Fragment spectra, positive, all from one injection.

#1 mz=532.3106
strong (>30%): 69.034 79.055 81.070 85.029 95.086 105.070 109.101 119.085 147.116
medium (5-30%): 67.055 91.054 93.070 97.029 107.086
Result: Ion C26H46NO10+, likely [M+NH4]+ of C26H42O10; structure open. Class: Prenol lipids. Estimated probability 0.98. CE 27.5.
Fragment ions: 147.116 C11H15+; 119.085 C9H11+; 109.101 C8H13+; 107.086 C8H11+; 105.070 C8H9+; 97.029 C5H5O2+; 95.086 C7H11+; 93.070 C7H9+; 91.054 C7H7+; 85.029 C4H5O2+; 81.070 C6H9+; 79.055 C6H7+; 69.034 C4H5O+; 67.055 C5H7+

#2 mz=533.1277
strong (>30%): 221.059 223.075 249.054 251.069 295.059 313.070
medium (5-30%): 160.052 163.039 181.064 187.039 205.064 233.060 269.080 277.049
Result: Ion C25H25O13+, likely [M+H]+ of C25H24O13; structure open. Estimated probability 0.92. CE 27.5.
Fragment ions: 313.070 C17H13O6+; 295.059 C17H11O5+; 277.049 C17H9O4+; 269.080 C16H13O4+; 251.069 C16H11O3+; 249.054 C16H9O3+; 233.060 C16H9O2+; 223.075 C15H11O2+; 221.059 C15H9O2+; 205.064 C15H9O+; 187.039 C11H7O3+; 181.064 C13H9O+; 163.039 C9H7O3+; 160.052 C10H8O2+•

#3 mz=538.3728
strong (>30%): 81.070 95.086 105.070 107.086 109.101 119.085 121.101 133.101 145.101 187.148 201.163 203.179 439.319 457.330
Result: Ion C30H52NO7+, likely [M+NH4]+ of C30H48O7; structure open. Estimated probability 0.96. CE 27.5.
Fragment ions: 457.330 C29H45O4+ loss of CH7NO3; 439.319 C29H43O3+ loss of CH9NO4; 203.179 C15H23+; 201.163 C15H21+; 187.148 C14H19+; 145.101 C11H13+; 133.101 C10H13+; 121.101 C9H13+; 119.085 C9H11+; 109.101 C8H13+; 107.086 C8H11+; 105.070 C8H9+; 95.086 C7H11+; 81.070 C6H9+

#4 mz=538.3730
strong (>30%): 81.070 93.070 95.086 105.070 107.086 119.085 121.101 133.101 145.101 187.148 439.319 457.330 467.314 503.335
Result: Ion C30H52NO7+, likely [M+NH4]+ of C30H48O7; structure open. Estimated probability 0.98. CE 27.5.
Fragment ions: 503.335 C30H47O6+ loss of H2O + NH3; 467.314 C30H43O4+ loss of H9NO3; 457.330 C29H45O4+ loss of CH7NO3; 439.319 C29H43O3+ loss of CH9NO4; 187.148 C14H19+; 145.101 C11H13+; 133.101 C10H13+; 121.101 C9H13+; 119.085 C9H11+; 107.086 C8H11+; 105.070 C8H9+; 95.086 C7H11+; 93.070 C7H9+; 81.070 C6H9+

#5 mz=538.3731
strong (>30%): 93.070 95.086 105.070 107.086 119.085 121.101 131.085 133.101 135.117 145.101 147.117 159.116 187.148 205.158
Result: Ion C30H52NO7+, likely [M+NH4]+ of C30H48O7; structure open. Estimated probability 0.96. CE 27.5.
Fragment ions: 205.158 C14H21O+; 187.148 C14H19+; 159.116 C12H15+; 147.117 C11H15+; 145.101 C11H13+; 135.117 C10H15+; 133.101 C10H13+; 131.085 C10H11+; 121.101 C9H13+; 119.085 C9H11+; 107.086 C8H11+; 105.070 C8H9+; 95.086 C7H11+; 93.070 C7H9+

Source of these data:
Source given for the study: Nerium oleander
Mass spectrometer: Q Exactive
Title: Reference metabolome of Nerium oleander, several tissues, redundant spectra removed
